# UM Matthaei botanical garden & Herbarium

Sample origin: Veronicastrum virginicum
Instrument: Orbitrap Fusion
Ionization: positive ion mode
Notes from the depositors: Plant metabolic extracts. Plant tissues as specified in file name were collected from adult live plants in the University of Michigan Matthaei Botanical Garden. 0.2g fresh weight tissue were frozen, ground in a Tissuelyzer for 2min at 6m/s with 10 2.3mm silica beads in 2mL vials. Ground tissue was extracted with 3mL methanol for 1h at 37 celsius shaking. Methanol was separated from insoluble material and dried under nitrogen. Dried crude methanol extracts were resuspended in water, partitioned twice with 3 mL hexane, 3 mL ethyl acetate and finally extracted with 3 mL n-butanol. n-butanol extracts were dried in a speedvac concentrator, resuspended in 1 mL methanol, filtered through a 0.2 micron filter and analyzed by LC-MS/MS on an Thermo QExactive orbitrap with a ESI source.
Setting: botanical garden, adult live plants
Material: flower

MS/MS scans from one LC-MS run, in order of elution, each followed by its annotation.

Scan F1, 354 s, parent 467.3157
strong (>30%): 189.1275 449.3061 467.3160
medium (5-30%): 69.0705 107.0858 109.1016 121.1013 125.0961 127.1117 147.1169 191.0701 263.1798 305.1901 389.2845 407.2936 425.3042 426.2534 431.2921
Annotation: Composition C30H43O4+; not identified further. Confidence 0.99.
Peaks:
- m/z 69.0705 C5H9+
- m/z 107.0858 C8H11+
- m/z 109.1016 C8H13+
- m/z 121.1013 C9H13+
- m/z 125.0961 C8H13O+
- m/z 127.1117 C8H15O+
- m/z 147.1169 C11H15+
- m/z 189.1275 C13H17O+
- m/z 191.0701 C11H11O3+
- m/z 263.1798 C20H23+
- m/z 305.1901 C22H25O+
- m/z 389.2845 C28H37O+
- m/z 407.2936 C28H39O2+
- m/z 425.3042 C28H41O3+
- m/z 449.3061 C30H41O3+
- m/z 467.3160 C30H43O4+ precursor

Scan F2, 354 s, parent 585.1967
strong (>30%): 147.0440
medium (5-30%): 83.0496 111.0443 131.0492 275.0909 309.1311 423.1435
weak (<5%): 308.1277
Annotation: Composition C30H33O12+; not identified further. Confidence 0.99.
Peaks:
- m/z 83.0496 C5H7O+
- m/z 111.0443 C6H7O2+
- m/z 147.0440 C9H7O2+
- m/z 275.0909 C15H15O5+
- m/z 423.1435 C24H23O7+

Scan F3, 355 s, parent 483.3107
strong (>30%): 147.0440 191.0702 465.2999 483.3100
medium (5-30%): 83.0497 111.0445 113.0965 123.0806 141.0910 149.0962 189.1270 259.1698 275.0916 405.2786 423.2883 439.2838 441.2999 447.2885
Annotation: Composition C30H43O5+; not identified further. Class: Steroids and steroid derivatives. Confidence 1.00.
Peaks:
- m/z 83.0497 C5H7O+
- m/z 111.0445 C6H7O2+
- m/z 113.0965 C7H13O+
- m/z 123.0806 C8H11O+
- m/z 141.0910 C8H13O2+
- m/z 147.0440 C9H7O2+
- m/z 149.0962 C10H13O+
- m/z 189.1270 C13H17O+
- m/z 191.0702 C11H11O3+
- m/z 259.1698 C17H23O2+
- m/z 275.0916 C15H15O5+
- m/z 405.2786 C28H37O2+
- m/z 423.2883 C28H39O3+
- m/z 439.2838 C28H39O4+
- m/z 441.2999 C28H41O4+
- m/z 447.2885 C30H39O3+
- m/z 465.2999 C30H41O4+
- m/z 483.3100 C30H43O5+ precursor

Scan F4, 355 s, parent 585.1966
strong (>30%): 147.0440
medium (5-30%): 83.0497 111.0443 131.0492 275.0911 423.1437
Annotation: Composition C30H33O12+; not identified further. Confidence 0.99.
Peaks:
- m/z 83.0497 C5H7O+
- m/z 111.0443 C6H7O2+
- m/z 147.0440 C9H7O2+
- m/z 275.0911 C15H15O5+
- m/z 423.1437 C24H23O7+

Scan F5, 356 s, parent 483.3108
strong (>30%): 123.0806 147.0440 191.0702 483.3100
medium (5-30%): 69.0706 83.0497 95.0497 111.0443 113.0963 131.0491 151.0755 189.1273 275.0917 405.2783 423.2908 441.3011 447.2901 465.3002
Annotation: Composition C30H43O5+; not identified further. Class: Steroids and steroid derivatives. Confidence 1.00.
Peaks:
- m/z 69.0706 C5H9+
- m/z 83.0497 C5H7O+
- m/z 95.0497 C6H7O+
- m/z 111.0443 C6H7O2+
- m/z 113.0963 C7H13O+
- m/z 123.0806 C8H11O+
- m/z 147.0440 C9H7O2+
- m/z 151.0755 C9H11O2+
- m/z 189.1273 C13H17O+
- m/z 191.0702 C11H11O3+
- m/z 275.0917 C15H15O5+
- m/z 405.2783 C28H37O2+
- m/z 423.2908 C28H39O3+
- m/z 441.3011 C28H41O4+
- m/z 447.2901 C30H39O3+
- m/z 465.3002 C30H41O4+
- m/z 483.3100 C30H43O5+ precursor

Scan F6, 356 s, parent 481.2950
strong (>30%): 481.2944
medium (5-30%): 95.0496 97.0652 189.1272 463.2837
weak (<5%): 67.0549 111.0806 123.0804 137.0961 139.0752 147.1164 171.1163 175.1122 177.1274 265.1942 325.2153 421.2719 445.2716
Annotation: Composition C30H41O5+; not identified further. Class: Steroids and steroid derivatives. Confidence 1.00.
Peaks:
- m/z 67.0549 C5H7+
- m/z 95.0496 C6H7O+
- m/z 97.0652 C6H9O+
- m/z 111.0806 C7H11O+
- m/z 123.0804 C8H11O+
- m/z 137.0961 C9H13O+
- m/z 139.0752 C8H11O2+
- m/z 147.1164 C11H15+
- m/z 171.1163 C13H15+
- m/z 175.1122 C12H15O+
- m/z 177.1274 C12H17O+
- m/z 189.1272 C13H17O+
- m/z 325.2153 C22H29O2+
- m/z 463.2837 C30H39O4+
- m/z 481.2944 C30H41O5+ precursor

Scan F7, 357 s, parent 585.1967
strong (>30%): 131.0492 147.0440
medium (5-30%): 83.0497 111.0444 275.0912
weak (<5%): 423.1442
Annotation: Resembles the [M+H-H2O]+ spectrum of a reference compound (CC1OC(OCC2OC(OC(=O)C=Cc3ccccc3)C(O)C(O)C2O)C(OC(=O)C=Cc2ccccc2)C(O)C1O, m/z 569.2017); the precursor differs by +O. Ion formula C30H33O12+. Treat the relationship as a lead only.
Peaks:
- m/z 83.0497 C5H7O+
- m/z 111.0444 C6H7O2+
- m/z 147.0440 C9H7O2+
- m/z 275.0912 C15H15O5+

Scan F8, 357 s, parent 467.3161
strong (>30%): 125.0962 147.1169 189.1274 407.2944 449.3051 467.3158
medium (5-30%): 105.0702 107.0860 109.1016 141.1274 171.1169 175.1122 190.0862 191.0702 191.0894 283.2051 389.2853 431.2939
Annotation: Composition C30H43O4+; not identified further. Confidence 0.92.
Peaks:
- m/z 105.0702 C8H9+
- m/z 107.0860 C8H11+
- m/z 109.1016 C8H13+
- m/z 125.0962 C8H13O+
- m/z 141.1274 C9H17O+
- m/z 147.1169 C11H15+
- m/z 171.1169 C13H15+
- m/z 175.1122 C12H15O+
- m/z 189.1274 C13H17O+
- m/z 191.0702 C11H11O3+
- m/z 283.2051 C20H27O+
- m/z 389.2853 C28H37O+
- m/z 407.2944 C28H39O2+
- m/z 431.2939 C30H39O2+
- m/z 449.3051 C30H41O3+
- m/z 467.3158 C30H43O4+ precursor

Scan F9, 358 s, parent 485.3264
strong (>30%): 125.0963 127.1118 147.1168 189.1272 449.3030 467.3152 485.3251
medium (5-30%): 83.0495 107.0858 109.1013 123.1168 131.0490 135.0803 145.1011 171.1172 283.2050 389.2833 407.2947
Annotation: Composition C30H45O5+; not identified further. Class: Steroids and steroid derivatives. Confidence 1.00.
Peaks:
- m/z 83.0495 C5H7O+
- m/z 107.0858 C8H11+
- m/z 109.1013 C8H13+
- m/z 123.1168 C9H15+
- m/z 125.0963 C8H13O+
- m/z 127.1118 C8H15O+
- m/z 135.0803 C9H11O+
- m/z 145.1011 C11H13+
- m/z 147.1168 C11H15+
- m/z 171.1172 C13H15+
- m/z 189.1272 C13H17O+
- m/z 283.2050 C20H27O+
- m/z 389.2833 C28H37O+
- m/z 407.2947 C28H39O2+
- m/z 467.3152 C30H43O4+
- m/z 485.3251 C30H45O5+ precursor

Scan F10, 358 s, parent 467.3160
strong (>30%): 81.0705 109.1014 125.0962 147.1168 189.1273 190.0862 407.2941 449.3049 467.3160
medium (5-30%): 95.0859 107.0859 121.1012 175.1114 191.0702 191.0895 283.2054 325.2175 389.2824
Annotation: Composition C30H43O4+; not identified further. Confidence 1.00.
Peaks:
- m/z 81.0705 C6H9+
- m/z 95.0859 C7H11+
- m/z 107.0859 C8H11+
- m/z 109.1014 C8H13+
- m/z 121.1012 C9H13+
- m/z 125.0962 C8H13O+
- m/z 147.1168 C11H15+
- m/z 175.1114 C12H15O+
- m/z 189.1273 C13H17O+
- m/z 191.0702 C11H11O3+
- m/z 283.2054 C20H27O+
- m/z 325.2175 C22H29O2+
- m/z 407.2941 C28H39O2+
- m/z 449.3049 C30H41O3+
- m/z 467.3160 C30H43O4+ precursor

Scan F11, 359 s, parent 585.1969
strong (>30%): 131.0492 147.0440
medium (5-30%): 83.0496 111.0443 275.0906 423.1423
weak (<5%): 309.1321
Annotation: Level 3: related to the [M+H-H2O]+ ion of a known compound, CC1OC(OCC2OC(OC(=O)C=Cc3ccccc3)C(O)C(O)C2O)C(OC(=O)C=Cc2ccccc2)C(O)C1O, with +O (+15.9949 Da). That gives C30H33O12+. The formula is firmer than the structure.
Peaks:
- m/z 83.0496 C5H7O+
- m/z 111.0443 C6H7O2+
- m/z 147.0440 C9H7O2+
- m/z 275.0906 C15H15O5+

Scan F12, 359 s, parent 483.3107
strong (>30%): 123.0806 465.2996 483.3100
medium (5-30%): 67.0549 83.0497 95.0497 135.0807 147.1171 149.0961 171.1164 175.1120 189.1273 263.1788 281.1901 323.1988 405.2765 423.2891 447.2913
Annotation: Composition C30H43O5+; not identified further. Class: Steroids and steroid derivatives. Confidence 1.00.
Peaks:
- m/z 67.0549 C5H7+
- m/z 83.0497 C5H7O+
- m/z 95.0497 C6H7O+
- m/z 123.0806 C8H11O+
- m/z 135.0807 C9H11O+
- m/z 147.1171 C11H15+
- m/z 149.0961 C10H13O+
- m/z 171.1164 C13H15+
- m/z 175.1120 C12H15O+
- m/z 189.1273 C13H17O+
- m/z 263.1788 C20H23+
- m/z 281.1901 C20H25O+
- m/z 423.2891 C28H39O3+
- m/z 447.2913 C30H39O3+
- m/z 465.2996 C30H41O4+
- m/z 483.3100 C30H43O5+ precursor

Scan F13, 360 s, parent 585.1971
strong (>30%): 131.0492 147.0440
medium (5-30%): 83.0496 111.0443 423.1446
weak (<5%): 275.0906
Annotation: Composition C30H33O12+; not identified further. Confidence 0.99.
Peaks:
- m/z 83.0496 C5H7O+
- m/z 111.0443 C6H7O2+
- m/z 147.0440 C9H7O2+
- m/z 275.0906 C15H15O5+
- m/z 423.1446 C24H23O7+

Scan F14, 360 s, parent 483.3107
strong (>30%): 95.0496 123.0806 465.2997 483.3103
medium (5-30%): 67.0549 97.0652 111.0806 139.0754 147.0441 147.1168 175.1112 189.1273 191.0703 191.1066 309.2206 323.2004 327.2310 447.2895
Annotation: Composition C30H43O5+; not identified further. Confidence 1.00.
Peaks:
- m/z 67.0549 C5H7+
- m/z 95.0496 C6H7O+
- m/z 97.0652 C6H9O+
- m/z 111.0806 C7H11O+
- m/z 123.0806 C8H11O+
- m/z 139.0754 C8H11O2+
- m/z 147.0441 C9H7O2+
- m/z 147.1168 C11H15+
- m/z 175.1112 C12H15O+
- m/z 189.1273 C13H17O+
- m/z 191.0703 C11H11O3+
- m/z 191.1066 C12H15O2+
- m/z 309.2206 C22H29O+
- m/z 323.2004 C22H27O2+
- m/z 327.2310 C22H31O2+
- m/z 447.2895 C30H39O3+
- m/z 465.2997 C30H41O4+
- m/z 483.3103 C30H43O5+ precursor

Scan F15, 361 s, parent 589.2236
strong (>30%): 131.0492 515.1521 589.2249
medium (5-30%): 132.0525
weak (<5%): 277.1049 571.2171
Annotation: Ion C28H38NaO12+, likely [M+Na]+ of C28H38O12; structure open. Confidence 0.95.
Peaks:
- m/z 277.1049 C13H18NaO5+
- m/z 515.1521 C24H28NaO11+
- m/z 571.2171 C28H36NaO11+
- m/z 589.2249 C28H38NaO12+ precursor

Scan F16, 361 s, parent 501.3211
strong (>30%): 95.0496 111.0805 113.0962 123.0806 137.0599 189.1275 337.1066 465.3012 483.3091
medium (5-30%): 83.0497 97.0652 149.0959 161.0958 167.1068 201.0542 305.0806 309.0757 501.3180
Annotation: Composition C30H45O6+; not identified further. Class: Steroids and steroid derivatives. Confidence 1.00.
Peaks:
- m/z 83.0497 C5H7O+
- m/z 95.0496 C6H7O+
- m/z 97.0652 C6H9O+
- m/z 111.0805 C7H11O+
- m/z 113.0962 C7H13O+
- m/z 123.0806 C8H11O+
- m/z 137.0599 C8H9O2+
- m/z 149.0959 C10H13O+
- m/z 161.0958 C11H13O+
- m/z 167.1068 C10H15O2+
- m/z 189.1275 C13H17O+
- m/z 201.0542 C12H9O3+
- m/z 465.3012 C30H41O4+
- m/z 483.3091 C30H43O5+
- m/z 501.3180 C30H45O6+ precursor
Candidates, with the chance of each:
- Cucurbitacin F, CC(C)(O)C=CC(=O)C(C)(O)C1C(O)CC2(C)C3CC=C4C(CC(O)C(O)C4(C)C)C3(C)C(=O)CC12C as [M+H-H2O]+, p=30%
- CC(C)C=CC(=O)C(C)(O)C1C(O)CC2(C)C3CC=C4C(CC(O)C(=O)C4(C)C)C3(C)C(=O)CC12C as [M+H]+, p=15%
- CC(C)(O)C=CC(=O)C(C)(O)C1CCC2(C)C3CC=C4C(CC(O)C(=O)C4(C)C)C3(C)C(=O)CC12C as [M+H]+, p=5%
- CC(C)(C)C=CC(=O)C(C)(O)C1C(O)CC2C3CC=C4C(CC(O)C(=O)C4(C)C)C3(C)C(=O)CC21C as [M+H]+, p=5%
- none of these, p=45%

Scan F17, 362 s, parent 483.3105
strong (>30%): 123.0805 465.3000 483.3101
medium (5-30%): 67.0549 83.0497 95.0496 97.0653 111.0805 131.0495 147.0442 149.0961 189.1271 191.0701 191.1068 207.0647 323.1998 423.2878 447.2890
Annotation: Composition C30H43O5+; not identified further. Confidence 1.00.
Peaks:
- m/z 67.0549 C5H7+
- m/z 83.0497 C5H7O+
- m/z 95.0496 C6H7O+
- m/z 97.0653 C6H9O+
- m/z 111.0805 C7H11O+
- m/z 123.0805 C8H11O+
- m/z 147.0442 C9H7O2+
- m/z 149.0961 C10H13O+
- m/z 189.1271 C13H17O+
- m/z 191.0701 C11H11O3+
- m/z 191.1068 C12H15O2+
- m/z 207.0647 C11H11O4+
- m/z 323.1998 C22H27O2+
- m/z 447.2890 C30H39O3+
- m/z 465.3000 C30H41O4+
- m/z 483.3101 C30H43O5+ precursor
Candidates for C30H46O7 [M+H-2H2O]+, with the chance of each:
- Cucurbitacin F, CC(C)(O)C=CC(=O)C(C)(O)C1C(O)CC2(C)C3CC=C4C(CC(O)C(O)C4(C)C)C3(C)C(=O)CC12C, p=13%
- none of these, p=87%

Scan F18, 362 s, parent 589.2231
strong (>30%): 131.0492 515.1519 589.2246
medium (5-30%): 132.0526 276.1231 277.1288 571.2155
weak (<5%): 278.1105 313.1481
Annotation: Ion C28H38NaO12+, likely [M+Na]+ of C28H38O12; structure open. Confidence 0.94.
Peaks:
- m/z 277.1288 C12H21O7+
- m/z 515.1519 C24H28NaO11+
- m/z 571.2155 C28H36NaO11+
- m/z 589.2246 C28H38NaO12+ precursor

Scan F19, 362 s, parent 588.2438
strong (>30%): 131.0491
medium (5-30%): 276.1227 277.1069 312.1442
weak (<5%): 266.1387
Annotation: Composition C30H38NO11+; not identified further. Confidence 0.97.
Peaks:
- m/z 266.1387 C14H20NO4+
- m/z 276.1227 C15H18NO4+
- m/z 277.1069 C15H17O5+
- m/z 312.1442 C15H22NO6+

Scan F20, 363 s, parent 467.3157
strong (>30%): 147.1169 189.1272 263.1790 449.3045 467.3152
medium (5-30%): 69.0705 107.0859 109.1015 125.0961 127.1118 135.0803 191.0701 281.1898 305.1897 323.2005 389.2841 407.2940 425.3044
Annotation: Composition C30H43O4+; not identified further. Class: Steroids and steroid derivatives. Confidence 0.99.
Peaks:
- m/z 69.0705 C5H9+
- m/z 107.0859 C8H11+
- m/z 109.1015 C8H13+
- m/z 125.0961 C8H13O+
- m/z 127.1118 C8H15O+
- m/z 135.0803 C9H11O+
- m/z 147.1169 C11H15+
- m/z 189.1272 C13H17O+
- m/z 191.0701 C11H11O3+
- m/z 263.1790 C20H23+
- m/z 281.1898 C20H25O+
- m/z 305.1897 C22H25O+
- m/z 323.2005 C22H27O2+
- m/z 389.2841 C28H37O+
- m/z 407.2940 C28H39O2+
- m/z 425.3044 C28H41O3+
- m/z 449.3045 C30H41O3+
- m/z 467.3152 C30H43O4+ precursor

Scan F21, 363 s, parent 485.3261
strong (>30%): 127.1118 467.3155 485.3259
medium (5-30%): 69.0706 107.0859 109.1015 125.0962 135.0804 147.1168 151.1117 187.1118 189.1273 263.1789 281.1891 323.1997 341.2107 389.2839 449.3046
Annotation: Composition C30H45O5+; not identified further. Class: Steroids and steroid derivatives. Confidence 1.00.
Peaks:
- m/z 69.0706 C5H9+
- m/z 107.0859 C8H11+
- m/z 109.1015 C8H13+
- m/z 125.0962 C8H13O+
- m/z 127.1118 C8H15O+
- m/z 135.0804 C9H11O+
- m/z 147.1168 C11H15+
- m/z 151.1117 C10H15O+
- m/z 187.1118 C13H15O+
- m/z 189.1273 C13H17O+
- m/z 263.1789 C20H23+
- m/z 323.1997 C22H27O2+
- m/z 341.2107 C22H29O3+
- m/z 389.2839 C28H37O+
- m/z 449.3046 C30H41O3+
- m/z 467.3155 C30H43O4+
- m/z 485.3259 C30H45O5+ precursor

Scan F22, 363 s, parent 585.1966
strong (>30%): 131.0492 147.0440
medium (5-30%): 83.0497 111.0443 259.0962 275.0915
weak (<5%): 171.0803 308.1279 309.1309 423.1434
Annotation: Composition C30H33O12+; not identified further. Confidence 0.99.
Peaks:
- m/z 83.0497 C5H7O+
- m/z 111.0443 C6H7O2+
- m/z 147.0440 C9H7O2+
- m/z 171.0803 C12H11O+
- m/z 259.0962 C15H15O4+
- m/z 275.0915 C15H15O5+
- m/z 423.1434 C24H23O7+

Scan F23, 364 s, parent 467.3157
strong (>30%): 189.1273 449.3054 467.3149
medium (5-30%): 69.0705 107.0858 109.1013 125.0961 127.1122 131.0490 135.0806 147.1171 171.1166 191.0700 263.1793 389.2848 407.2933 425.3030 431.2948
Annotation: Composition C30H43O4+; not identified further. Confidence 0.99.
Peaks:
- m/z 69.0705 C5H9+
- m/z 107.0858 C8H11+
- m/z 109.1013 C8H13+
- m/z 125.0961 C8H13O+
- m/z 127.1122 C8H15O+
- m/z 135.0806 C9H11O+
- m/z 147.1171 C11H15+
- m/z 171.1166 C13H15+
- m/z 189.1273 C13H17O+
- m/z 191.0700 C11H11O3+
- m/z 263.1793 C20H23+
- m/z 389.2848 C28H37O+
- m/z 407.2933 C28H39O2+
- m/z 431.2948 C30H39O2+
- m/z 449.3054 C30H41O3+
- m/z 467.3149 C30H43O4+ precursor

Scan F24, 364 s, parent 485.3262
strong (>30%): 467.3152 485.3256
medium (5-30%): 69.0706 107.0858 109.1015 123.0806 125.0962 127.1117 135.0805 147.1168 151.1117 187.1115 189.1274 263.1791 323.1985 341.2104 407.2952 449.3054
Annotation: Composition C30H45O5+; not identified further. Class: Steroids and steroid derivatives. Confidence 1.00.
Peaks:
- m/z 69.0706 C5H9+
- m/z 107.0858 C8H11+
- m/z 109.1015 C8H13+
- m/z 123.0806 C8H11O+
- m/z 125.0962 C8H13O+
- m/z 127.1117 C8H15O+
- m/z 135.0805 C9H11O+
- m/z 147.1168 C11H15+
- m/z 151.1117 C10H15O+
- m/z 187.1115 C13H15O+
- m/z 189.1274 C13H17O+
- m/z 263.1791 C20H23+
- m/z 341.2104 C22H29O3+
- m/z 407.2952 C28H39O2+
- m/z 449.3054 C30H41O3+
- m/z 467.3152 C30H43O4+
- m/z 485.3256 C30H45O5+ precursor

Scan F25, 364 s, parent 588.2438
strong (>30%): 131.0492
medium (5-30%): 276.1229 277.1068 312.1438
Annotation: Composition C30H38NO11+; not identified further. Confidence 0.97.
Peaks:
- m/z 276.1229 C15H18NO4+
- m/z 277.1068 C15H17O5+
- m/z 312.1438 C15H22NO6+

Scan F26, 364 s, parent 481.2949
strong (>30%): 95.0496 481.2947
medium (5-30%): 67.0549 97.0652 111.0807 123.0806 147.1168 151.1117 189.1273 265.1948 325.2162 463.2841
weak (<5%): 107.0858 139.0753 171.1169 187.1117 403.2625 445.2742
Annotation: Composition C30H41O5+; not identified further. Class: Steroids and steroid derivatives. May be an in-source fragment. Confidence 1.00.
Peaks:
- m/z 67.0549 C5H7+
- m/z 95.0496 C6H7O+
- m/z 97.0652 C6H9O+
- m/z 107.0858 C8H11+
- m/z 111.0807 C7H11O+
- m/z 123.0806 C8H11O+
- m/z 139.0753 C8H11O2+
- m/z 147.1168 C11H15+
- m/z 151.1117 C10H15O+
- m/z 171.1169 C13H15+
- m/z 187.1117 C13H15O+
- m/z 189.1273 C13H17O+
- m/z 265.1948 C20H25+
- m/z 325.2162 C22H29O2+
- m/z 403.2625 C28H35O2+
- m/z 445.2742 C30H37O3+
- m/z 463.2841 C30H39O4+
- m/z 481.2947 C30H41O5+ precursor

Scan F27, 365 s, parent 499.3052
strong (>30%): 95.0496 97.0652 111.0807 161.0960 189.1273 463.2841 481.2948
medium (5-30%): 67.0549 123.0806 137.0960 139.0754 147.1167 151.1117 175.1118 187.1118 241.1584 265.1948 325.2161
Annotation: Composition C30H43O6+; not identified further. Class: Steroids and steroid derivatives. Confidence 1.00.
Peaks:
- m/z 67.0549 C5H7+
- m/z 95.0496 C6H7O+
- m/z 97.0652 C6H9O+
- m/z 111.0807 C7H11O+
- m/z 123.0806 C8H11O+
- m/z 137.0960 C9H13O+
- m/z 139.0754 C8H11O2+
- m/z 147.1167 C11H15+
- m/z 151.1117 C10H15O+
- m/z 161.0960 C11H13O+
- m/z 175.1118 C12H15O+
- m/z 187.1118 C13H15O+
- m/z 189.1273 C13H17O+
- m/z 241.1584 C17H21O+
- m/z 265.1948 C20H25+
- m/z 325.2161 C22H29O2+
- m/z 463.2841 C30H39O4+
- m/z 481.2948 C30H41O5+

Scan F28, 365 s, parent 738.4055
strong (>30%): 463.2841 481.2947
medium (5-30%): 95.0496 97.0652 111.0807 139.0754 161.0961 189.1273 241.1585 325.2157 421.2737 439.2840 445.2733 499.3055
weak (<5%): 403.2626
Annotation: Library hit: Cucurbitacin B 2-O-beta-D-glucoside; C38H56O13; [M+NH4]+; CC1(C)C(=O)C(OC2OC(CO)C(O)C(O)C2O)CC2C1=CCC1C2(C)C(=O)CC2(C)C(C(C)(O)C(=O)C=CC(C)(C)OC(C)=O)C(O)CC12C. Isomers are not excluded. Compound class: Lipids and lipid-like molecules > Steroids and steroid derivatives.
Peaks:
- m/z 95.0496 C6H7O+
- m/z 97.0652 C6H9O+
- m/z 111.0807 C7H11O+
- m/z 139.0754 C8H11O2+
- m/z 161.0961 C11H13O+
- m/z 189.1273 C13H17O+
- m/z 241.1585 C17H21O+
- m/z 325.2157 C22H29O2+
- m/z 403.2626 C28H35O2+
- m/z 421.2737 C28H37O3+
- m/z 439.2840 C28H39O4+
- m/z 481.2947 C30H41O5+
- m/z 499.3055 C30H43O6+

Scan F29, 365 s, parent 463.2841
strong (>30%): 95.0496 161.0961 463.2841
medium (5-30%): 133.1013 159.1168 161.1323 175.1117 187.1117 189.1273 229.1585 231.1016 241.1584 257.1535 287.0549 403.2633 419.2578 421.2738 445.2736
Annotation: Composition C30H39O4+; not identified further. Confidence 0.90.
Peaks:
- m/z 95.0496 C6H7O+
- m/z 133.1013 C10H13+
- m/z 159.1168 C12H15+
- m/z 161.0961 C11H13O+
- m/z 161.1323 C12H17+
- m/z 175.1117 C12H15O+
- m/z 187.1117 C13H15O+
- m/z 189.1273 C13H17O+
- m/z 229.1585 C16H21O+
- m/z 231.1016 C14H15O3+
- m/z 241.1584 C17H21O+
- m/z 257.1535 C17H21O2+
- m/z 403.2633 C28H35O2+
- m/z 419.2578 C28H35O3+
- m/z 421.2738 C28H37O3+
- m/z 445.2736 C30H37O3+
- m/z 463.2841 C30H39O4+ precursor
